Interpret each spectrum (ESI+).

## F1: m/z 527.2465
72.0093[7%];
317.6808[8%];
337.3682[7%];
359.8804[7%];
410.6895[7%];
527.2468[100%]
Unknown.

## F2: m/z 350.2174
81.0707[13%] = C6H9+;
85.0290[22%] = C4H5O2+;
93.0704[67%] = C7H9+;
95.0860[14%] = C7H11+;
107.0859[81%] = C8H11+;
109.1016[8%] = C8H13+;
121.0044[9%];
135.1170[100%] = C10H15+;
153.1275[26%] = C10H17O+
Likely formula C16H28O7 ([M+NH4]+, ion C16H32NO7+).
Chance of each structure for C16H28O7 [M+NH4]+: CC(C)C1(OC2OC(CO)C(O)C(O)C2O)CC=C(CO)CC1 5% | CC(C)=CCC(O)C(C)=CCOC1OC(CO)C(O)C(O)C1O 5% | other 90%

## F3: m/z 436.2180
69.0341[17%] = C4H5O+;
79.0549[16%] = C6H7+;
85.0291[47%] = C4H5O2+;
87.0082[14%] = C3H3O3+;
93.0702[97%] = C7H9+;
95.0858[15%] = C7H11+;
97.0289[28%] = C5H5O2+;
105.0186[90%] = C3H5O4+;
107.0858[100%] = C8H11+;
109.0284[20%] = C6H5O2+;
127.0390[52%] = C6H7O3+;
135.1166[99%] = C10H15+;
141.9157[12%];
145.0494[20%] = C6H9O4+;
231.0497[23%] = C9H11O7+;
347.2271[14%]
Likely formula C19H30O10 ([M+NH4]+, ion C19H34NO10+).
Chance of each structure for C19H30O10 [M+NH4]+: CC(C)C1=CC(OC2OC(COC(=O)CC(=O)O)C(O)C(O)C2O)C(C)(O)CC1 11% | CC(C)C1=C(OC2OC(COC(=O)CC(=O)O)C(O)C(O)C2O)CC(C)(O)CC1 4% | other 85%

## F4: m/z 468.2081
95.0860[3%];
109.1017[23%] = C8H13+;
137.0963[45%] = C9H13O+;
141.0190[4%];
155.1068[10%] = C9H15O2+;
165.0912[29%] = C10H13O2+;
183.1018[10%] = C10H15O3+;
201.1124[8%] = C10H17O4+;
239.1279[43%] = C13H19O4+;
257.1385[100%] = C13H21O5+;
275.1487[10%] = C13H23O6+;
433.1729[6%]
Likely formula C19H30O12 ([M+NH4]+, ion C19H34NO12+).

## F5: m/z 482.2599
69.0344[16%] = C4H5O+;
81.0708[13%] = C6H9+;
85.0291[22%] = C4H5O2+;
87.0447[13%] = C4H7O2+;
97.0290[22%] = C5H5O2+;
107.0861[12%] = C8H11+;
115.0394[36%] = C5H7O3+;
133.0497[28%] = C5H9O4+;
135.1170[14%] = C10H15+;
153.1275[100%] = C10H17O+;
158.8930[10%];
272.7593[10%];
295.1019[11%];
305.7856[9%];
333.1909[9%] = C16H29O7+
Likely formula C21H36O11 ([M+NH4]+, ion C21H40NO11+).
Chance of each structure for C21H36O11 [M+NH4]+: C=CC1(C)CCC(C(C)(C)OC2OC(COC3OCC(O)(CO)C3O)C(O)C(O)C2O)O1 13% | CC1(C)C2CCC(O)(COC3OC(COC4OCC(O)(CO)C4O)C(O)C(O)C3O)C1C2 4% | CC1(C)OC2(C)CCC1CC2OC1OC(COC2OCC(O)(CO)C2O)C(O)C(O)C1O 4% | Linalool oxide D 3-[apiosyl-(1->6)-glucoside], C=CC1(C)CCC(OC2OC(COC3OCC(O)(CO)C3O)C(O)C(O)C2O)C(C)(C)O1 4% | other 75%

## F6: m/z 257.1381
56.0170[7%];
57.0343[10%] = C3H5O+;
67.0551[10%] = C5H7+;
77.9601[8%];
81.0704[11%] = C6H9+;
95.0862[9%] = C7H11+;
109.1016[71%] = C8H13+;
126.8466[8%];
137.0962[100%] = C9H13O+;
165.0910[65%] = C10H13O2+;
183.1008[7%];
239.1283[14%] = C13H19O4+;
257.1379[47%] = C13H21O5+ (precursor)
Composition C13H21O5+; not identified further.

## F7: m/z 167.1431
59.0498[8%] = C3H7O+;
67.0550[13%] = C5H7+;
69.0706[23%] = C5H9+;
71.0499[33%] = C4H7O+;
73.0655[17%] = C4H9O+;
79.0550[12%] = C6H7+;
81.0708[34%] = C6H9+;
84.9604[20%];
93.0706[51%] = C7H9+;
95.0861[100%] = C7H11+;
97.0653[14%] = C6H9O+;
107.0859[69%] = C8H11+;
109.1017[29%] = C8H13+;
111.0807[9%] = C7H11O+;
121.1011[44%] = C9H13+;
149.0965[11%];
149.1328[42%] = C11H17+;
167.1433[14%] = C11H19O+ (precursor)
Composition C11H19O+; not identified further.

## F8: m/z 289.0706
67.0186[3%];
111.0078[2%];
123.0444[3%];
135.0443[5%] = C8H7O2+;
137.0600[3%];
145.0286[6%] = C9H5O2+;
153.0184[100%] = C7H5O4+;
163.0391[49%] = C9H7O3+;
171.0291[40%] = C7H7O5+;
179.0342[9%] = C9H7O4+;
187.0386[2%];
271.0609[3%];
289.0708[94%] = C15H13O6+ (precursor)
Composition C15H13O6+; not identified further. Likely class: Linear 1,3-diarylpropanoids.

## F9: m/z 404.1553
57.0343[2%];
75.0448[4%];
91.0548[82%] = C7H7+;
94.8733[2%];
94.9103[2%];
95.0127[2%];
137.0599[10%] = C8H9O2+;
141.0183[7%] = C6H5O4+;
166.8769[2%];
193.0860[100%] = C11H13O3+;
211.0966[40%] = C11H15O4+;
351.7772[2%];
369.1173[6%]
Likely formula C17H22O10 ([M+NH4]+, ion C17H26NO10+).
Chance of each structure for C17H22O10 [M+NH4]+: O=C(Cc1ccccc1)OCC(CO)OC1OC(C(=O)O)C(O)C(O)C1O (in silico) 7% | O=C(Cc1ccccc1)OCC(O)COC1OC(C(=O)O)C(O)C(O)C1O (in silico) 4% | other 89%

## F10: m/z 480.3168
71.0500[14%] = C4H7O+;
95.0862[17%] = C7H11+;
105.0706[11%] = C8H9+;
107.0861[16%] = C8H11+;
121.1013[14%] = C9H13+;
125.0960[14%] = C8H13O+;
133.1012[43%] = C10H13+;
137.0963[11%] = C9H13O+;
143.1062[46%] = C8H15O2+;
147.1165[25%] = C11H15+;
149.1326[42%] = C11H17+;
159.1164[14%] = C12H15+;
167.1430[100%] = C11H19O+;
201.1638[18%] = C15H21+;
219.1739[67%] = C15H23O+;
237.1852[24%] = C15H25O2+;
329.9635[12%];
392.6718[12%]
Likely formula C23H42O9 ([M+NH4]+, ion C23H46NO9+).

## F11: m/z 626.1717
71.0500[9%] = C4H7O+;
85.0292[12%] = C4H5O2+;
129.0547[4%] = C6H9O3+;
245.0452[6%] = C13H9O5+;
273.0396[25%] = C14H9O6+;
301.0346[100%] = C15H9O7+
Composition C27H32NO16+; not identified further.

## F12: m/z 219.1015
91.0544[4%] = C7H7+;
113.0602[8%] = C6H9O2+;
129.0700[15%] = C10H9+;
131.0860[22%] = C10H11+;
133.1635[5%];
141.0703[13%] = C11H9+;
157.0648[16%] = C11H9O+;
158.0730[6%];
159.0806[25%] = C11H11O+;
169.0650[12%] = C12H9O+;
170.0724[5%];
174.0676[36%] = C11H10O2+•;
175.0754[13%] = C11H11O2+;
186.0678[9%];
189.0912[95%] = C12H13O2+;
191.1063[9%] = C12H15O2+;
201.0916[36%] = C13H13O2+;
219.1017[100%] = C13H15O3+ (precursor)
Composition C13H15O3+; not identified further.

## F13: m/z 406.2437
54.9280[3%];
85.0290[3%];
95.0864[4%];
104.0095[3%];
107.0859[4%];
109.1018[4%];
121.1015[25%] = C9H13+;
133.1009[5%] = C10H13+;
137.1348[3%];
137.9535[3%];
139.1113[4%];
149.1324[5%] = C11H17+;
163.1478[7%] = C12H19+;
173.1324[8%] = C13H17+;
191.1432[23%] = C13H19O+;
209.1530[11%];
227.1644[100%] = C13H23O3+;
248.1661[3%]
Likely formula C19H32O8 ([M+NH4]+, ion C19H36NO8+).

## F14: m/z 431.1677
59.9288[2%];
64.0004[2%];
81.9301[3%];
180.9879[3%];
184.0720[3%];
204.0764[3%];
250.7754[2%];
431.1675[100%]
Not annotated.

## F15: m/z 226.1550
84.0563[100%] = C3H6N3+;
208.1446[6%] = C11H18N3O+;
226.1552[72%] = C11H20N3O2+ (precursor)
Likely formula C11H19N3O2 ([M+H]+, ion C11H20N3O2+).

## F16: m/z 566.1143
81.0340[5%] = C5H5O+;
85.0289[9%] = C4H5O2+;
97.0289[4%];
99.0446[3%];
105.0188[3%];
109.0287[6%] = C6H5O2+;
127.0393[10%] = C6H7O3+;
159.0286[4%] = C6H7O5+;
212.1651[2%];
217.0495[4%];
231.0493[2%];
245.0443[8%] = C13H9O5+;
273.0385[22%];
301.0344[100%] = C15H9O7+
Likely formula C24H20O15 ([M+NH4]+, ion C24H24NO15+).
Chance of each structure for C24H20O15 [M+NH4]+: O=C(O)CC(=O)OCC1OC(Oc2cc(O)cc3oc(=O)c4c5cc(O)c(O)cc5oc4c23)C(O)C(O)C1O (in silico) 15% | O=C(O)CC(=O)OCC1OC(Oc2cc(O)c3c(c2)oc(=O)c2c4cc(O)c(O)cc4oc32)C(O)C(O)C1O (in silico) 5% | other 80%

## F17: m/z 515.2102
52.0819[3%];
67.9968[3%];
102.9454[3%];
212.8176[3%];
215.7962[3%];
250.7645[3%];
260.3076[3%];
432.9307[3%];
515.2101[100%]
Unknown.

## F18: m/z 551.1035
69.0343[3%] = C4H5O+;
81.0342[5%] = C5H5O+;
85.0290[9%] = C4H5O2+;
87.0083[3%] = C3H3O3+;
97.0289[4%] = C5H5O2+;
99.0445[2%] = C5H7O2+;
105.0186[3%] = C3H5O4+;
109.0289[6%] = C6H5O2+;
127.0392[8%] = C6H7O3+;
145.0494[2%] = C6H9O4+;
159.0290[5%] = C6H7O5+;
303.0500[100%] = C15H11O7+
Level 2: Quercetin 3-O-malonylglucoside | C24H22O15 | [M+H]+ | O=C(O)CC(=O)OCC1OC(Oc2c(-c3ccc(O)c(O)c3)oc3cc(O)cc(O)c3c2=O)C(O)C(O)C1O Stereochemistry is not determined.

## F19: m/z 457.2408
133.0768[1%];
203.0526[54%] = C6H12NaO6+;
207.1354[3%] = C11H20NaO2+;
209.1141[2%];
277.1773[29%] = C15H26NaO3+;
279.1917[2%];
356.9713[1%];
457.2410[100%] = C21H38NaO9+ (precursor)
Likely formula C21H38O9 ([M+Na]+, ion C21H38NaO9+).

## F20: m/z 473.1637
52.9354[3%];
76.9995[3%] = C3H2NaO+;
111.9749[3%];
161.8679[3%];
297.1309[24%] = C13H22NaO6+;
364.2124[4%];
428.9796[4%];
473.1631[100%] = C19H30NaO12+ (precursor)
Likely formula C19H30O12 ([M+Na]+, ion C19H30NaO12+). Likely class: Fatty Acyls. Another ion of the same compound would help confirm this.
